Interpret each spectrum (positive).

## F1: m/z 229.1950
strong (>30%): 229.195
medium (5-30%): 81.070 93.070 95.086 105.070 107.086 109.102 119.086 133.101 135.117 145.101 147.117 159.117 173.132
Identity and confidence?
Assigned ions: 173.132 C13H17+, 147.117 C11H15+, 133.101 C10H13+, 109.102 C8H13+, 95.086 C7H11+, 81.070 C6H9+. The ion is C17H25+. Retention 6.3 min.

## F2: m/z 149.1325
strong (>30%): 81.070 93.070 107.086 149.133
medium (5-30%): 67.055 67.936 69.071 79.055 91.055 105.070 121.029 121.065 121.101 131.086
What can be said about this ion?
The ion is C11H17+. Retention 6.5 min.

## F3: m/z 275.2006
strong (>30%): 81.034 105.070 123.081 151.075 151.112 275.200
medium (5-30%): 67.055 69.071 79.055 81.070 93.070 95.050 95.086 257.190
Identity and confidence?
The ion is C18H27O2+. Retention 6.4 min.

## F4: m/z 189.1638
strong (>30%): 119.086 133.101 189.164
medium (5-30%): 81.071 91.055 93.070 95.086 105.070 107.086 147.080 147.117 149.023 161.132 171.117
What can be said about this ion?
Peaks explained: 161.132 C12H17+, 147.117 C11H15+, 133.101 C10H13+, 119.086 C9H11+, 105.070 C8H9+, 95.086 C7H11+. The ion is C14H21+. Retention 6.6 min.

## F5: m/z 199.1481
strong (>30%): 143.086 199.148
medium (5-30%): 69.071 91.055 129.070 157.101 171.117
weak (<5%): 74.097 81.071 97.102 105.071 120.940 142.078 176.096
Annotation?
Fragments: 157.101 C12H13+, 143.086 C11H11+. The ion is C15H19+. Retention 6.5 min.

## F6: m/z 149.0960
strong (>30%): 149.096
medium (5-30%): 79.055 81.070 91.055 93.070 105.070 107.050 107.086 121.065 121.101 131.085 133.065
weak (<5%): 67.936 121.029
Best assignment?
Fragment formulas: 133.065 C9H9O+, 121.101 C9H13+, 107.086 C8H11+, 93.070 C7H9+. The ion is C10H13O+. Retention 6.1 min.

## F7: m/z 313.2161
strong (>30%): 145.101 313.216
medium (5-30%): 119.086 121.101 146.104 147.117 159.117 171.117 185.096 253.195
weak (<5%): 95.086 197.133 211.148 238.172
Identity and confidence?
Main product ions: 253.195 C19H25+, 171.117 C13H15+, 147.117 C11H15+, 145.101 C11H13+. The ion is C21H29O2+. Retention 6.2 min.

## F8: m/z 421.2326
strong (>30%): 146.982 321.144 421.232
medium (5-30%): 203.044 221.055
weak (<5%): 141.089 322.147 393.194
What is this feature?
C18H39NaO7P+; most likely C18H39O7P as [M+Na]+. No structure assigned. Retention 6.6 min.
Candidates for C18H39O7P [M+Na]+, with the chance of each: Tri(butoxyethyl)phosphate, CCCCOCCOP(=O)(OCCOCCCC)OCCOCCCC 17%; something else 83%

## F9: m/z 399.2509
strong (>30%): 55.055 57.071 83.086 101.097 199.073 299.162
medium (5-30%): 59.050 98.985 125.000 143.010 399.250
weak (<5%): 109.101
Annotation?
Fragments: 299.162 C12H28O6P+, 199.073 C6H16O5P+, 101.097 C6H13O+, 83.086 C6H11+, 57.071 C4H9+, 55.055 C4H7+. [M+H]+ of C18H39O7P: Tri(butoxyethyl)phosphate, CCCCOCCOP(=O)(OCCOCCCC)OCCOCCCC. Likely class: Organic phosphoric acids and derivatives. Retention 6.6 min.
Candidates for C18H39O7P [M+H]+, with the chance of each: Tri(butoxyethyl)phosphate, CCCCOCCOP(=O)(OCCOCCCC)OCCOCCCC 97%; something else 3%

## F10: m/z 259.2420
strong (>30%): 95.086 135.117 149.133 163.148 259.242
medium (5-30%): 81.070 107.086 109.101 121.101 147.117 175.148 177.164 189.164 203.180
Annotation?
The ion is C19H31+. Retention 6.0 min.

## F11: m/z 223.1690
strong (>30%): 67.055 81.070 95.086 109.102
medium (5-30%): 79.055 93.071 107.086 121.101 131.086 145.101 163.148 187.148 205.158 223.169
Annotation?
The ion is C14H23O2+. Retention 6.3 min.

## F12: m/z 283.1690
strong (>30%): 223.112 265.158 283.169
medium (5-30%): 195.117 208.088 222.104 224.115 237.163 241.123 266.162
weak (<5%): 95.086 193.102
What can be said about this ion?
The ion is C19H23O2+. Retention 6.3 min.

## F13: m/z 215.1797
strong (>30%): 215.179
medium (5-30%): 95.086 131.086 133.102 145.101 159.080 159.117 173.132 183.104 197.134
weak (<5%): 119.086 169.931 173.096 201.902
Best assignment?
The ion is C16H23+. Retention 6.4 min.

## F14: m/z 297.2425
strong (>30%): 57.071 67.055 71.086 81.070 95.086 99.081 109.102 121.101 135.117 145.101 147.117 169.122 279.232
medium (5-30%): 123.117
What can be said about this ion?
The ion is C18H33O3+. Retention 6.8 min.

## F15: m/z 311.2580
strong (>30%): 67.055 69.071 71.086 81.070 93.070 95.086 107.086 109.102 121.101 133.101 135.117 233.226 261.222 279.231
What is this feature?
Level 3: related to the [M+H-H2O]+ ion of 8-hydroxy-8-(3-octyloxiran-2-yl)octanoic acid, CCCCCCCCC1OC1C(O)CCCCCCC(=O)O, with +CH2 (+14.0157 Da). 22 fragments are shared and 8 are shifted. Ion formula C19H35O3+. The scaffold is a hypothesis. Retention 6.7 min.

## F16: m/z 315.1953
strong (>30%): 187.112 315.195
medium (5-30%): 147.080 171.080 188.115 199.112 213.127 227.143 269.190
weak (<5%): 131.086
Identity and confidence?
[M+H]+ of 1,4a-dimethyl-9-oxo-7-propan-2-yl-3,4,10,10a-tetrahydro-2H-phenanthrene-1-carboxylic acid (C20H26O3); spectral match. CC(C)c1ccc2c(c1)C(=O)CC1C(C)(C(=O)O)CCCC21C. Class: Lipids and lipid-like molecules / Prenol lipids. Retention 6.0 min.

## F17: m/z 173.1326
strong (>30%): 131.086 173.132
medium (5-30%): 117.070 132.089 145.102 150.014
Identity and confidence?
The ion is C13H17+. Retention 6.2 min.

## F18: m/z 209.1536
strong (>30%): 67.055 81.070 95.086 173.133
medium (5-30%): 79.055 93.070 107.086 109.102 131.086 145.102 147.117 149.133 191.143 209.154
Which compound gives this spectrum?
Fragment formulas: 173.133 C13H17+, 95.086 C7H11+, 81.070 C6H9+, 67.055 C5H7+. The ion is C13H21O2+. Retention 6.3 min.

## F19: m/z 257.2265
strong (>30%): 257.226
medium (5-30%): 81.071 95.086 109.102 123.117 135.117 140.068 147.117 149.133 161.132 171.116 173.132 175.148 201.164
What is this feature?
The ion is C19H29+. Retention 6.7 min.

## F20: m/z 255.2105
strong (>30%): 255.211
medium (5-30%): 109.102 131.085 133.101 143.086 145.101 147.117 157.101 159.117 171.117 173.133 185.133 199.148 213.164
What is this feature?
The ion is C19H27+. Retention 6.1 min.

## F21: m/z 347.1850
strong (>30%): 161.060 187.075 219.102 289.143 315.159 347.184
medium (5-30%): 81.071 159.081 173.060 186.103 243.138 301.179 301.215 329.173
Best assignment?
Assigned ions: 315.159 C19H23O4+, 219.102 C13H15O3+, 161.060 C10H9O2+. The ion is C20H27O5+. Retention 6.2 min.

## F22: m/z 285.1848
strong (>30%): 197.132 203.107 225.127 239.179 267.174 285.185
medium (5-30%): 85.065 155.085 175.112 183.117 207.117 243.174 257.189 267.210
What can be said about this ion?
The ion is C19H25O2+. Retention 6.2 min.

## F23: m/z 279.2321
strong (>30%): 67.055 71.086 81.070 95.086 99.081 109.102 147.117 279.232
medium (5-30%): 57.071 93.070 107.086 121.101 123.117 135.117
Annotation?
The ion is C18H31O2+. Likely class: Fatty Acyls. Retention 6.7 min.

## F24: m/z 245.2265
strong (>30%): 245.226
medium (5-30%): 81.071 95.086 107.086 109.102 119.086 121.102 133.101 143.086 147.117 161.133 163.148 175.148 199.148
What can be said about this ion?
Fragments: 161.133 C12H17+, 147.117 C11H15+, 133.101 C10H13+, 121.102 C9H13+, 95.086 C7H11+, 81.071 C6H9+. The ion is C18H29+. Retention 6.5 min.

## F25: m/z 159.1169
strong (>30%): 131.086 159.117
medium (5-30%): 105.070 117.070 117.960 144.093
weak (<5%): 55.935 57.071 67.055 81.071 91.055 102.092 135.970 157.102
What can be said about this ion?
The ion is C12H15+. Retention 6.3 min.

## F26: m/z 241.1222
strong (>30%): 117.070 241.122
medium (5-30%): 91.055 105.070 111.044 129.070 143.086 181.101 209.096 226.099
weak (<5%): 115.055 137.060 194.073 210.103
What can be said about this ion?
The ion is C16H17O2+. Retention 6.5 min.

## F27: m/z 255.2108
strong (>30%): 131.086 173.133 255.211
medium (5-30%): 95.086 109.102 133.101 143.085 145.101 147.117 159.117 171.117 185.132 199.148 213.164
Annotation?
The ion is C19H27+. Retention 6.6 min.

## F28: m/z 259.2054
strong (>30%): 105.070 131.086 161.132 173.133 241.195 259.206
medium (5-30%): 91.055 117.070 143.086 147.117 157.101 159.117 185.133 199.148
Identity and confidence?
The ion is C18H27O+. Likely class: Fatty Acyls. Retention 6.5 min.

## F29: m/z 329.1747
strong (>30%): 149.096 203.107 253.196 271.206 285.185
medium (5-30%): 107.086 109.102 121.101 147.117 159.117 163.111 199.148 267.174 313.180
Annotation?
The ion is C20H25O4+. Retention 6.2 min.

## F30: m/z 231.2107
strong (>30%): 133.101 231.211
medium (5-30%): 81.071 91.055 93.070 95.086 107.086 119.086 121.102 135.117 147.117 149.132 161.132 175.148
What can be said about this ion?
The ion is C17H27+. Retention 6.6 min.

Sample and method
Mass spectrometer: Q Exactive
Study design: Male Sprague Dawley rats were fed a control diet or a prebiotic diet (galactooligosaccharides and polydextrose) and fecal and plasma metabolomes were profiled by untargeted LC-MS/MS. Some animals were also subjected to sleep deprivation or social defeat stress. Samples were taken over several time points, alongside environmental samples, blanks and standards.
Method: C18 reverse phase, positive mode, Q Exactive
Run type: blank
Title: ONR Primary - Stool and Plasma
Keywords: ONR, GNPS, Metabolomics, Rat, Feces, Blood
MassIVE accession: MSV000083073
